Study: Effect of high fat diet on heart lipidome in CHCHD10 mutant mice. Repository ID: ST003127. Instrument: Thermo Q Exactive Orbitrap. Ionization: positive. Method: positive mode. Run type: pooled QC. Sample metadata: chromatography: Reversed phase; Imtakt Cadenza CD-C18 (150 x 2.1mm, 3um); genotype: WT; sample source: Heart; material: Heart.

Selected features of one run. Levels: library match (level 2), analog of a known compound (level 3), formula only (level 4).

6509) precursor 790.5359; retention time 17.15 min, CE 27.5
{"peakList": [[184.0730, 100], [649.5161, 5], [86.0963, 4, "C5H12N+"]]}
Call: Best ion formula, uncertain: C45H77NO8P+.

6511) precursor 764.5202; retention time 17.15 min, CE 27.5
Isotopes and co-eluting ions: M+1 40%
{"peakList": [[623.5019, 100, "C41H67O4+ (C2H8NO4P lost)"], [95.0854, 29, "C7H11+"], [81.0698, 24, "C6H9+"], [57.0702, 23, "C4H9+"], [71.0855, 20, "C5H11+"], [91.0540, 19, "C7H7+"], [93.0698, 18, "C7H9+"], [67.0543, 18, "C5H7+"], [109.1010, 18, "C8H13+"], [79.0542, 17, "C6H7+"], [85.1010, 16, "C6H13+"], [131.0853, 14, "C10H11+"], [105.0697, 14, "C8H9+"], [313.2733, 13, "C19H37O3+"]]}
Call: phosphatidylethanolamine; PE 38:6; C43H74NO8P; [M+H]+. Only the total of carbons and double bonds is known.

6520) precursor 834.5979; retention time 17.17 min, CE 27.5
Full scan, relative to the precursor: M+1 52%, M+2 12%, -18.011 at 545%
{"peakList": [[184.0730, 100], [86.0963, 4, "C5H12N+"]]}
Call: Fragments are those of a phosphatidylcholine. Mass fits PC 40:6, C48H84NO8P, as [M+H]+. Only the total of carbons and double bonds is known.

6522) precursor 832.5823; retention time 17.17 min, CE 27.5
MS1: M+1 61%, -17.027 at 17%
{"peakList": [[184.0729, 100], [86.0962, 4, "C5H12N+"]]}
Call: C48H83NO8P+; most likely C48H82NO8P as [M+H]+. No structure assigned. Likely class: Glycerophospholipids. Confidence 0.99.

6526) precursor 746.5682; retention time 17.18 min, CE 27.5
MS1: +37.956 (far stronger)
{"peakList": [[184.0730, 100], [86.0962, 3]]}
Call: C41H81NO8P+; most likely C41H80NO8P as [M+H]+. No structure assigned. Likely class: Glycerophospholipids. Confidence 0.94.

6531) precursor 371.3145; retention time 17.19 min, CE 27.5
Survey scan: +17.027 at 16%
{"peakList": [[129.0543, 100, "C6H9O3+"], [147.0648, 74, "C6H11O4+"], [111.0439, 34, "C6H7O2+"], [101.0595, 27, "C5H9O2+"], [71.0855, 24, "C5H11+"], [57.0702, 15, "C4H9+ (*CCCC)"], [83.0491, 2], [55.0545, 2, "C4H7+"]]}
Call: [M+H]+, C22H42O4, CCCCC(CC)COC(=O)CCCCC(=O)OCC(CC)CCCC, Di(2-ethylhexyl) adipate [level 2]. Belongs to Lipids and lipid-like molecules / Fatty Acyls.

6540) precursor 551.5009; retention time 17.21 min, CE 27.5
{"peakList": [[57.0702, 100, "C4H9+"], [71.0855, 98, "C5H11+"], [95.0853, 96, "C7H11+"], [551.5017, 82, "C35H67O4+ (precursor)"], [85.1010, 60, "C6H13+"], [109.1009, 57, "C8H13+"], [83.0855, 57, "C6H11+"], [81.0698, 50, "C6H9+"], [239.2359, 34, "C16H31O+"], [123.1165, 29, "C9H15+"], [97.1011, 28, "C7H13+"], [69.0700, 20, "C5H9+"], [282.2772, 17], [67.0543, 16, "C5H7+"]]}
Call: The ion is C35H67O4+. Confidence 1.00.

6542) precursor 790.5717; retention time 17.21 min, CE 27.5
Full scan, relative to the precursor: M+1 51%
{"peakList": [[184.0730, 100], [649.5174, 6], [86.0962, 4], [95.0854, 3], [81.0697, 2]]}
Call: Lipid: PC O-38:7 (C46H80NO7P, [M+H]+).

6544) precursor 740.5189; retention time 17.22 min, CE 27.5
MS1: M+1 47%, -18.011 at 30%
{"peakList": [[313.2729, 100, "C19H37O3+"], [599.5020, 68, "C39H67O4+ (C2H8NO4P lost)"], [184.0729, 39], [95.0853, 30, "C7H11+"], [57.0702, 21, "C4H9+"], [71.0855, 21, "C5H11+"], [81.0698, 21, "C6H9+"], [85.1011, 19, "C6H13+"], [109.1010, 17, "C8H13+"], [203.1791, 16, "C15H23+"], [119.0853, 16, "C9H11+"], [83.0854, 16, "C6H11+"], [551.5025, 14, "C35H67O4+ (C6H8NO4P lost)"], [67.0543, 14, "C5H7+"]]}
Call: The ion is C41H75NO8P+. Likely class: Glycerophospholipids. Confidence 1.00.

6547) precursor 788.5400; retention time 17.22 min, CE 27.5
{"peakList": [[184.0730, 100], [185.0765, 38], [186.0773, 35], [603.5336, 7], [187.0806, 6], [86.0963, 5, "C5H12N+"]]}
Call: The ion is C40H80NNaO10P+. This ion alone may not settle the call. Confidence 0.94.

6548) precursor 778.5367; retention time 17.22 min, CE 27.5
{"peakList": [[184.0730, 100], [637.5168, 36], [95.0855, 13, "C7H11+"], [81.0700, 11, "C6H9+"], [58.0654, 11, "C3H8N+"], [623.4996, 9, "C34H72O7P+ (C10H5NO lost)"], [109.1011, 8, "C8H13+"], [69.0699, 8, "C5H9+"], [83.0855, 8, "C6H11+"], [97.1011, 7, "C7H13+"], [91.0539, 7, "C7H7+"], [93.0698, 7, "C7H9+"], [119.0853, 7, "C9H11+"], [67.0543, 6, "C5H7+"]]}
Call: The ion is C44H77NO8P+. Likely class: Glycerophospholipids. Confidence 0.99.

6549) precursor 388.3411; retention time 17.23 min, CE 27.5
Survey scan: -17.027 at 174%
{"peakList": [[147.0649, 100, "C6H11O4+"], [129.0544, 89, "C6H9O3+"], [111.0439, 21, "C6H7O2+"], [71.0855, 21, "C5H11+"], [101.0596, 17, "C5H9O2+"], [57.0702, 13, "C4H9+"], [89.0595, 3]]}
Call: The ion is C22H46NO4+. Confidence 1.00.

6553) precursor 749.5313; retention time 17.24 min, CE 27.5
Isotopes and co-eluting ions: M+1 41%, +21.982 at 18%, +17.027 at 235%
{"peakList": [[577.5178, 100, "C37H69O4+ (C3H9O6P lost)"], [95.0854, 32, "C7H11+"], [81.0698, 21, "C6H9+"], [83.0854, 21, "C6H11+"], [109.1010, 19, "C8H13+"], [57.0702, 19, "C4H9+"], [71.0855, 17, "C5H11+"], [97.1010, 15, "C7H13+"], [85.1010, 14, "C6H13+"], [69.0699, 13, "C5H9+"], [239.2362, 13, "C16H31O+"], [265.2517, 10, "C18H33O+"], [67.0543, 9, "C5H7+"], [123.1166, 9, "C9H15+"]]}
Call: C40H78O10P+; most likely C40H77O10P as [M+H]+. No structure assigned. Likely class: Glycerophospholipids. Confidence 0.97.

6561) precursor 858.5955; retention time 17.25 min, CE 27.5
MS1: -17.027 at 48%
{"peakList": [[184.0730, 100], [207.9979, 10], [86.0962, 6, "C5H12N+"], [146.9814, 2], [120.9661, 2]]}
Call: C50H85NO8P+; most likely C50H84NO8P as [M+H]+. No structure assigned. Likely class: Glycerophospholipids. Confidence 0.96.

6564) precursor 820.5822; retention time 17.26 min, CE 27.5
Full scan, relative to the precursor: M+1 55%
{"peakList": [[184.0729, 100], [86.0963, 4, "C5H12N+"]]}
Call: C47H83NO8P+; most likely C47H82NO8P as [M+H]+. No structure assigned. Likely class: Glycerophospholipids. Confidence 0.96.

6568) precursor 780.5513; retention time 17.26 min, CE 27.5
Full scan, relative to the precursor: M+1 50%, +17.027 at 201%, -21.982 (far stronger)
{"peakList": [[146.9814, 100, "C2H5NaO4P+"], [597.4840, 52], [184.0729, 40], [86.0963, 32, "C5H12N+"], [575.5018, 23], [721.4756, 9, "C39H71NaO8P+ (C3H9N lost)"], [95.0854, 5, "C7H11+"], [81.0698, 4, "C6H9+"], [109.1009, 4], [164.9920, 3], [465.2414, 3], [780.5475, 3, "C42H80NNaO8P+ (precursor)"], [598.4872, 3], [67.0543, 2]]}
Call: C42H80NNaO8P+; most likely C42H80NO8P as [M+Na]+. No structure assigned. Likely class: Glycerophospholipids. Confidence 0.98.

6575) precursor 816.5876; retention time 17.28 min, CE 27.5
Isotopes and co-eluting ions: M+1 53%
{"peakList": [[184.0730, 100], [86.0963, 5, "C5H12N+"], [675.5317, 3]]}
Call: [M+H]+ of PC O-40:8, C48H82NO7P (rule-based lipid annotation).

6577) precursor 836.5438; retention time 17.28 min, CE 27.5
{"peakList": [[184.0730, 100], [185.0765, 18], [186.0774, 6], [86.0963, 4, "C5H12N+"], [651.5329, 3]]}
Call: C46H79NO10P+; most likely C46H78NO10P as [M+H]+. No structure assigned. Confidence 0.96.

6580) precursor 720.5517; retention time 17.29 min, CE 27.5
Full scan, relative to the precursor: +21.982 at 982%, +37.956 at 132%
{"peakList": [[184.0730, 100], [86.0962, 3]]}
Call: The ion is C39H79NO8P+. Likely class: Glycerophospholipids. Confidence 0.99.

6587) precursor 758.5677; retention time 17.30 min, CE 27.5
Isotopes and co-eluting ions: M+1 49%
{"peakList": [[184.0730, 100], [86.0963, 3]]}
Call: [M+H]+ of PC 34:2, C42H80NO8P. Confidence 0.99.

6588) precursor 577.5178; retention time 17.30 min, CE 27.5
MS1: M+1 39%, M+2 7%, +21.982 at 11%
{"peakList": [[95.0854, 100, "C7H11+"], [577.5178, 80, "C37H69O4+ (precursor)"], [83.0854, 68, "C6H11+"], [57.0702, 68, "C4H9+"], [81.0698, 64, "C6H9+"], [71.0855, 63, "C5H11+"], [109.1011, 56, "C8H13+"], [97.1011, 51, "C7H13+"], [85.1011, 49, "C6H13+"], [69.0699, 46, "C5H9+"], [67.0544, 36, "C5H7+"], [123.1166, 27, "C9H15+"], [135.1163, 24, "C10H15+"], [121.1010, 22, "C9H13+"]]}
Call: The ion is C37H69O4+. Likely class: Glycerolipids. Confidence 1.00.

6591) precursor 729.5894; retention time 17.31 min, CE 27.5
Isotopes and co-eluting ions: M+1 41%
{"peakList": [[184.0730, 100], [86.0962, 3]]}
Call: [M+H]+ of SM 36:2;O2, C41H81N2O6P. Confidence 0.97.

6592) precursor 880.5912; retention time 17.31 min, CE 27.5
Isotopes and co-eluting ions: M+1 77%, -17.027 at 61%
{"peakList": [[603.5333, 100, "C39H71O4+"], [95.0854, 17, "C7H11+"], [81.0698, 13, "C6H9+"], [109.1011, 9, "C8H13+"], [67.0544, 9, "C5H7+"], [57.0702, 9, "C4H9+"], [71.0855, 9, "C5H11+"], [123.1166, 8, "C9H15+"], [97.1010, 7, "C7H13+"], [85.1010, 7, "C6H13+"], [83.0854, 6, "C6H11+"], [263.2360, 5, "C18H31O+"], [604.5354, 5], [267.2672, 5, "C18H35O+"]]}
Call: PI 36:2, C45H83O13P, [M+NH4]+; phosphatidylinositol by its class-specific fragments. Sum composition; the individual chains are not resolved.

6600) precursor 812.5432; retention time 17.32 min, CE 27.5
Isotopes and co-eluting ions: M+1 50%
{"peakList": [[184.0730, 100], [185.0765, 24], [341.3043, 19, "C21H41O3+"], [186.0774, 12], [627.5327, 10, "C41H71O4+ (C3H8NO6P lost)"], [95.0854, 5, "C7H11+"], [86.0963, 4, "C5H12N+"], [71.0855, 4], [57.0702, 4], [81.0698, 4], [119.0855, 3], [109.1011, 3], [85.1010, 3], [203.1794, 3]]}
Call: [M+H]+ of PS 38:4, C44H78NO10P. Confidence 0.92.

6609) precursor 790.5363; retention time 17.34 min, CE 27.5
{"peakList": [[184.0730, 100], [649.5175, 10, "C43H69O4+ (C2H8NO4P lost)"], [86.0963, 4], [95.0853, 4], [81.0698, 3], [67.0544, 3], [93.0697, 3], [91.0540, 2], [121.1009, 2], [69.0699, 2]]}
Call: The ion is C45H77NO8P+. Likely class: Glycerophospholipids. Confidence 1.00.

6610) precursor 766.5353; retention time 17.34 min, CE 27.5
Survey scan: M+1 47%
{"peakList": [[339.2887, 100, "C21H39O3+"], [625.5172, 82, "C41H69O4+ (C2H8NO4P lost)"], [95.0854, 42, "C7H11+"], [81.0698, 32, "C6H9+"], [577.5173, 26, "C37H69O4+ (C6H8NO4P lost)"], [83.0854, 24, "C6H11+"], [67.0543, 23, "C5H7+"], [109.1010, 22, "C8H13+"], [203.1791, 21, "C15H23+"], [119.0854, 21, "C9H11+"], [69.0699, 20, "C5H9+"], [121.1009, 18, "C9H13+"], [91.0541, 18, "C7H7+"], [97.1010, 17, "C7H13+"]]}
Call: The ion is C43H77NO8P+. Likely class: Glycerophospholipids. Confidence 1.00.

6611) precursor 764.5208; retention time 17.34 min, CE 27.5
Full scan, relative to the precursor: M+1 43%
{"peakList": [[623.5019, 100, "C41H67O4+ (C2H8NO4P lost)"], [95.0854, 25, "C7H11+"], [57.0702, 21, "C4H9+"], [71.0856, 20, "C5H11+"], [91.0541, 19, "C7H7+"], [81.0698, 19, "C6H9+"], [67.0543, 18, "C5H7+"], [93.0698, 17, "C7H9+"], [79.0541, 16, "C6H7+"], [85.1011, 16, "C6H13+"], [131.0852, 13, "C10H11+"], [109.1011, 13, "C8H13+"], [313.2731, 12, "C19H37O3+"], [83.0853, 12, "C6H11+"]]}
Call: Lipid: PE 38:6 (C43H74NO8P, [M+H]+). Only the total of carbons and double bonds is known.

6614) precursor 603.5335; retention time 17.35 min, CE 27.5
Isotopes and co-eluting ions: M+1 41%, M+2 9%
{"peakList": [[95.0854, 100, "C7H11+"], [81.0698, 88, "C6H9+"], [603.5329, 67, "C39H71O4+ (precursor)"], [109.1010, 64, "C8H13+"], [71.0855, 62, "C5H11+"], [57.0702, 54, "C4H9+"], [67.0544, 49, "C5H7+"], [83.0854, 42, "C6H11+"], [123.1165, 37, "C9H15+"], [85.1011, 34, "C6H13+"], [97.1010, 29, "C7H13+"], [69.0699, 28, "C5H9+"], [121.1009, 21, "C9H13+"], [107.0854, 15, "C8H11+"]]}
Call: The ion is C39H71O4+. Confidence 0.99.

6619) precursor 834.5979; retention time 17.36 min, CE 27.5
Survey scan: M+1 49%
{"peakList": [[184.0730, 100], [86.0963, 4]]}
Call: C48H85NO8P+; most likely C48H84NO8P as [M+H]+. No structure assigned. Likely class: Glycerophospholipids. Confidence 1.00.

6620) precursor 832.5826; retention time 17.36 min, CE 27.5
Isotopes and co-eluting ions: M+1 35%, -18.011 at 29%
{"peakList": [[184.0730, 100], [86.0963, 6, "C5H12N+"], [146.9814, 3], [649.5089, 2]]}
Call: C48H83NO8P+; most likely C48H82NO8P as [M+H]+. No structure assigned. Likely class: Glycerophospholipids. Confidence 0.99.

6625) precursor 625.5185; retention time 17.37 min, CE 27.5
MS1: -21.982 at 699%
{"peakList": [[95.0854, 100, "C7H11+"], [339.2890, 95, "C21H39O3+"], [81.0698, 92, "C6H9+"], [67.0543, 75, "C5H7+"], [69.0699, 57, "C5H9+"], [83.0854, 57, "C6H11+"], [93.0698, 51, "C7H9+"], [91.0540, 50, "C7H7+"], [121.1009, 49, "C9H13+"], [109.1011, 45, "C8H13+"], [97.1010, 45, "C7H13+"], [119.0854, 44, "C9H11+"], [79.0541, 39, "C6H7+"], [105.0698, 37, "C8H9+"]]}
Call: C41H69O4+; most likely C41H70O5 as [M+H-H2O]+. No structure assigned. Confidence 0.91.

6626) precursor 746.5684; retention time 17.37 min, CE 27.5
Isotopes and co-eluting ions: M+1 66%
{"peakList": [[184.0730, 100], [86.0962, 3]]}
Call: C41H81NO8P+; most likely C41H80NO8P as [M+H]+. No structure assigned. Likely class: Glycerophospholipids. Confidence 0.92.

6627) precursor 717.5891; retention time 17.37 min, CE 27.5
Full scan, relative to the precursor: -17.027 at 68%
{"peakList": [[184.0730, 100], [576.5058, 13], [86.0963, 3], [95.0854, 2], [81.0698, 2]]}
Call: Level 3: SM 35:1;O2 | C40H81N2O6P | [M+H]+.
